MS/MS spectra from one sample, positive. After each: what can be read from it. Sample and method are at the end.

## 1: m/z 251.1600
70.0660:6[C4H8N+] 72.0816:100[C4H10N+] 84.9606:5 89.1081:8[C4H13N2+] 123.0922:18[C7H11N2+] 165.1026:14[C9H13N2O+ (CH10O4 lost)] 198.1130:36[C10H16NO3+ (2 H2O + NH3 lost)] 204.9305:5 214.9178:7 215.1398:32[C10H19N2O3+ (2 H2O lost)] 216.1237:46[C10H18NO4+ (H2O + NH3 lost)] 232.9267:15 233.1506:20[C10H21N2O4+ (H2O lost)] 234.1338:12[C10H20NO5+ (NH3 lost)] 251.1612:43[C10H23N2O5+ precursor]
Likely formula C10H22N2O5 ([M+H]+, ion C10H23N2O5+). Likely class: Organooxygen compounds. (p = 0.97). RT 68 s.

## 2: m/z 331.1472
143.0319:20[C4H8NaO4+] 150.0531:15[C6H9NNaO2+] 164.9303:6 169.0953:24[C6H14N2NaO2+] 196.8782:9 211.1060:100[C8H16N2NaO3+] 212.8525:48 241.1024:6 284.8768:7 295.1274:8 302.8880:22 313.1376:5[C12H22N2NaO6+ (H2O lost)] 331.1485:72[C12H24N2NaO7+ precursor]
Likely formula C12H24N2O7 ([M+Na]+, ion C12H24N2NaO7+). (p = 1.00). RT 82 s.

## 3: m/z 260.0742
97.0292:3[C5H5O2+] 98.0218:5[C2H5NNaO2+] 124.9230:3 140.0323:21[C4H7NNaO3+] 143.0320:25[C4H8NaO4+] 143.0578:3 162.0531:5 167.0319:2[C6H8NaO4+ (C2H7NO3 lost)] 170.0429:4[C5H9NNaO4+ (C3H6O3 lost)] 180.0633:3[C7H11NNaO3+ (CH4O4 lost)] 194.0448:3 198.0743:5[C7H13NNaO4+ (CH2O3 lost)] 202.8861:4 212.0564:3 224.0538:11 242.0642:17[C8H13NNaO6+ (H2O lost)] 242.1030:2 260.0747:100[C8H15NNaO7+ precursor]
Likely formula C8H15NO7 ([M+Na]+, ion C8H15NNaO7+). (p = 1.00). RT 84 s.

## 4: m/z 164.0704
80.0502:2[C5H6N+ (C4H4O2 lost)] 95.0498:3[C6H7O+ (C3H3NO lost)] 105.0705:4[C8H9+ (CHNO2 lost)] 108.0449:3[C6H6NO+ (C3H4O lost)] 108.0814:6[C7H10N+ (C2O2 lost)] 118.0658:4[C8H8N+ (CH2O2 lost)] 119.0500:2[C8H7O+ (CH3NO lost)] 120.0816:3[C8H10N+ (CO2 lost)] 122.0605:13[C7H8NO+ (C2H2O lost)] 122.0968:7 136.0761:25[C8H10NO+ (CO lost)] 136.1121:4 137.0603:3[C8H9O2+ (HCN lost)] 140.9835:3 146.0604:4[C9H8NO+ (H2O lost)] 146.0817:3 146.0968:5 164.0710:100[C9H10NO2+ precursor]
Composition C9H10NO2+; not identified further. (p = 1.00). RT 55 s.

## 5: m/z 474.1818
168.0660:8[C8H10NO3+] 174.0767:9[C7H12NO4+] 196.8784:23 198.0765:10[C9H12NO4+] 212.8525:31 276.1089:7[C11H18NO7+] 294.1197:19[C11H20NO8+] 306.1189:21[C12H20NO8+] 320.8092:38 324.1299:34[C12H22NO9+] 336.7827:23 338.8195:7 354.7944:6 420.1514:29[C17H26NO11+ (3 H2O lost)] 438.1623:80[C17H28NO12+ (2 H2O lost)] 438.7327:7 456.1725:100[C17H30NO13+ (H2O lost)] 474.1829:88[C17H32NO14+ precursor]
Likely formula C17H31NO14 ([M+H]+, ion C17H32NO14+). (p = 0.93). RT 85 s.

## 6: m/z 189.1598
60.0816:54[C3H10N+] 84.0815:56[C5H10N+] 130.0866:100[C6H12NO2+ (C3H9N lost)] 189.1602:95[C9H21N2O2+ precursor]
Composition C9H21N2O2+; not identified further. Likely class: Carboxylic acids and derivatives. (p = 1.00). RT 81 s.

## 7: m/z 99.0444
53.0394:26[C4H5+ (CH2O2 lost)] 57.0343:12[C3H5O+ (C2H2O lost)] 69.0344:4[C4H5O+ (CH2O lost)] 71.0499:60[C4H7O+ (CO lost)] 77.9994:5 81.0342:16[C5H5O+ (H2O lost)] 87.0048:4 99.0447:100[C5H7O2+ precursor]
Composition C5H7O2+; not identified further. (p = 1.00). RT 59 s.

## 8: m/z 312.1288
139.0395:16[C7H7O3+] 168.0661:67[C8H10NO3+] 176.8947:11 180.0661:7[C9H10NO3+] 186.0767:7[C8H12NO4+] 196.8785:13 198.8766:9 199.0609:9[C9H11O5+] 214.8508:44 229.0714:7[C10H13O6+ (CH9NO3 lost)] 240.0875:10[C11H14NO5+ (H8O4 lost)] 258.0980:11[C11H16NO6+ (3 H2O lost)] 276.1086:41[C11H18NO7+ (2 H2O lost)] 283.8654:22 284.8623:26 294.1194:100[C11H20NO8+ (H2O lost)] 294.8438:18 312.1301:59[C11H22NO9+ precursor]
Likely formula C11H21NO9 ([M+H]+, ion C11H22NO9+). (p = 0.96). RT 81 s.

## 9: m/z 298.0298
86.0972:40[C5H12N+] 104.1077:41[C5H14NO+] 135.9776:100 164.9307:14 177.9885:8[C4H6KNNaO3+] 180.9045:10 196.8785:16 207.9989:16[C5H8KNNaO4+ (C3H6O3 lost)] 214.8508:4 238.9919:13 298.0316:10[C8H14KNNaO7+ precursor]
Composition C8H14KNNaO7+; not identified further. This ion alone may not settle the call. (p = 0.95). RT 85 s.

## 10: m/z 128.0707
55.0187:3[C3H3O+ (C3H7NO lost)] 55.0551:4[C4H7+ (C2H3NO2 lost)] 57.0344:7[C3H5O+ (C3H5NO lost)] 70.0659:8[C4H8N+ (C2H2O2 lost)] 71.0499:3[C4H7O+ (C2H3NO lost)] 72.0533:3 82.0377:7 82.0659:53[C5H8N+ (CH2O2 lost)] 83.0500:6[C5H7O+ (CH3NO lost)] 84.0816:4[C5H10N+ (CO2 lost)] 86.0609:8[C4H8NO+ (C2H2O lost)] 100.0483:3 100.0764:14[C5H10NO+ (CO lost)] 101.0605:4[C5H9O2+ (HCN lost)] 110.0324:29 110.0607:16[C6H8NO+ (H2O lost)] 111.0449:4[C6H7O2+ (NH3 lost)] 128.0711:100[C6H10NO2+ precursor]
Composition C6H10NO2+; not identified further. (p = 1.00). RT 61 s.

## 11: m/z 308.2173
72.0816:26[C4H10N+] 84.0816:39[C5H10N+] 98.0969:15[C6H12N+] 112.1130:43[C7H14N+] 115.1233:8[C6H15N2+] 129.1392:76[C7H17N2+] 146.1653:16[C7H20N3+] 176.0918:11[C7H14NO4+] 185.1286:27 198.1122:17 203.1396:15[C9H19N2O3+] 216.1239:48[C10H18NO4+ (C3H12N2O lost)] 221.1505:14[C9H21N2O4+ (C4H9NO lost)] 234.1344:44[C10H20NO5+ (C3H10N2 lost)] 239.1605:14[C9H23N2O5+ (C4H7N lost)] 272.1976:33[C13H26N3O3+ (2 H2O lost)] 290.2076:17[C13H28N3O4+ (H2O lost)] 308.2198:100[C13H30N3O5+ precursor]
Likely formula C13H29N3O5 ([M+H]+, ion C13H30N3O5+). Likely class: Organooxygen compounds. (p = 0.94). RT 63 s.

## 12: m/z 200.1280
70.0659:1[C4H8N+] 72.0816:2[C4H10N+] 84.0815:2[C5H10N+] 88.9692:2 111.0445:2[C6H7O2+ (C4H11NO lost)] 117.9352:2 126.0918:6[C7H12NO+ (C3H6O2 lost)] 127.0394:2[C6H7O3+ (C4H11N lost)] 128.9513:14 135.9459:3 146.9617:2 154.0867:29[C8H12NO2+ (C2H6O lost)] 156.1024:1[C8H14NO2+ (C2H4O lost)] 158.9618:5 182.0814:2 182.1182:9[C10H16NO2+ (H2O lost)] 183.0657:1 200.1285:100[C10H18NO3+ precursor]
Composition C10H18NO3+; not identified further. (p = 0.98). RT 65 s.

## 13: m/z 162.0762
60.0452:23[C2H6NO+] 69.0343:14[C4H5O+ (C2H7NO3 lost)] 72.0452:38[C3H6NO+ (C3H6O3 lost)] 81.0344:4[C5H5O+ (CH7NO3 lost)] 84.0452:33[C4H6NO+ (C2H6O3 lost)] 84.9605:11 85.0292:19[C4H5O2+ (C2H7NO2 lost)] 96.0451:16[C5H6NO+ (CH6O3 lost)] 97.0291:61[C5H5O2+ (CH7NO2 lost)] 98.0607:10[C5H8NO+ (CH2O2 + H2O lost)] 102.0555:5[C4H8NO2+ (C2H4O2 lost)] 114.0556:5[C5H8NO2+ (CH4O2 lost)] 115.0396:28[C5H7O3+ (CH5NO lost)] 126.0555:13[C6H8NO2+ (2 H2O lost)] 127.0395:25[C6H7O3+ (H2O + NH3 lost)] 144.0660:77[C6H10NO3+ (H2O lost)] 145.0502:7[C6H9O4+ (NH3 lost)] 162.0767:100[C6H12NO4+ precursor]
Composition C6H12NO4+; not identified further. (p = 1.00). RT 82 s.

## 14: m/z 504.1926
162.0768:11[C6H12NO4+] 174.0768:9[C7H12NO4+] 196.8784:33 198.0766:14[C9H12NO4+] 212.8524:59 231.9393:20 234.8344:12 288.1088:16 306.1203:52[C12H20NO8+] 324.1299:45[C12H22NO9+] 336.7823:10 349.8615:10 352.7564:10 354.7943:11 450.1620:23[C18H28NO12+ (3 H2O lost)] 468.1725:100[C18H30NO13+ (2 H2O lost)] 486.1830:69[C18H32NO14+ (H2O lost)] 504.1938:66[C18H34NO15+ precursor]
Likely formula C18H33NO15 ([M+H]+, ion C18H34NO15+). (p = 0.96). RT 84 s.

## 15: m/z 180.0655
106.0657:7[C7H8N+ (C2H2O3 lost)] 108.0449:73[C6H6NO+ (C3H4O2 lost)] 112.0763:7 134.0605:32[C8H8NO+ (CH2O2 lost)] 152.0709:100[C8H10NO2+ (CO lost)] 162.0918:20 180.0659:42[C9H10NO3+ precursor]
Composition C9H10NO3+; not identified further. (p = 1.00). RT 58 s.
Possible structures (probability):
  2-[2-formyl-5-(hydroxymethyl)pyrrol-1-yl]propanoic acid, CC(C(=O)O)n1c(C=O)ccc1CO as [M+H-H2O]+ (in silico) (0.17)
  CC1C(=O)OCc2ccc(C=O)n21 as [M+H]+ (0.04)
  other (0.79)

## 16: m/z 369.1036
112.8963:5 174.8965:8 196.8784:24 207.0513:100[C6H13KN2NaO2+] 212.8525:19 214.8507:7 218.8604:5 234.8345:4 249.0609:14 250.8083:22 279.0721:5[C9H17KN2NaO4+ (C3H6O3 lost)] 304.8351:13 369.1070:5[C12H23KN2NaO7+ precursor]
Composition C12H23KN2NaO7+; not identified further. This ion alone may not settle the call. (p = 0.92). RT 83 s.

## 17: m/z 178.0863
69.0707:13[C5H9+] 80.0503:3[C5H6N+ (C5H6O2 lost)] 110.0607:13[C6H8NO+ (C4H4O lost)] 111.0446:5[C6H7O2+ (C4H5N lost)] 115.9800:4 122.0606:50[C7H8NO+ (C3H4O lost)] 131.9750:3 132.0810:5[C9H10N+ (CH2O2 lost)] 136.0762:19[C8H10NO+ (C2H2O lost)] 136.1125:17 150.0546:5 150.0912:14[C9H12NO+ (CO lost)] 151.0751:4[C9H11O2+ (HCN lost)] 151.0875:3 155.9753:6 160.0763:7[C10H10NO+ (H2O lost)] 161.0033:4 178.0868:100[C10H12NO2+ precursor]
Composition C10H12NO2+; not identified further. (p = 1.00). RT 53 s.

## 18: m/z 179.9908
84.0452:2 108.0449:2 120.9539:1 138.9645:11[C3NaO5+ (C2H3N lost)] 144.0662:2 152.0708:2 156.9751:22 159.9783:1 161.9805:27 162.0769:4 168.9832:1 174.9859:4 179.9910:100[C5H3NNaO5+ precursor]
Composition C5H3NNaO5+; not identified further. Possibly formed in the source. (p = 0.93). RT 81 s.

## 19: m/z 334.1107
114.8937:9 143.0321:16[C4H8NaO4+] 155.0321:15[C5H8NaO4+] 196.8784:16 198.8766:33 202.0691:100[C6H13NNaO5+] 214.0694:7[C7H13NNaO5+] 214.8508:27 218.8606:5 250.8085:6 334.1122:68[C11H21NNaO9+ precursor]
Likely formula C11H21NO9 ([M+Na]+, ion C11H21NNaO9+). Likely class: Organooxygen compounds. (p = 0.98). RT 83 s.

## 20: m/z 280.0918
86.0971:10[C5H12N+] 104.1076:47[C5H14NO+ choline] 112.8963:14 196.8784:16 212.8524:50 221.0192:100[C5H11NaO6P+ (C3H9N lost)] 280.0929:19[C8H20NNaO6P+ precursor]
C8H20NO6P, seen as [M+Na]+; assigned to Glycero-3-phosphocholine, C[N+](C)(C)CCOP(=O)([O-])OCC(O)CO. Likely class: Glycerophospholipids. (p = 0.92). RT 84 s.
Possible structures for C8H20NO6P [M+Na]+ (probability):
  Glycero-3-phosphocholine, C[N+](C)(C)CCOP(=O)([O-])OCC(O)CO (0.92)
  other (0.08)

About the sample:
Source given for the study: cereal vinegar sediment (food)
Acquired on: Q Exactive HF-X
Study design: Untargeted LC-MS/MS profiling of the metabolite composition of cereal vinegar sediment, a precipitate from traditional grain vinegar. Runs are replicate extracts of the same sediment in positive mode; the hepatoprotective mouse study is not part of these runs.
Material: cereal vinegar sediment
Extract: 80% methanol
Method: positive mode, HSS T3, Q Exactive HF-X
Title: LC-MS raw data for cereal vinegar sediments
MassIVE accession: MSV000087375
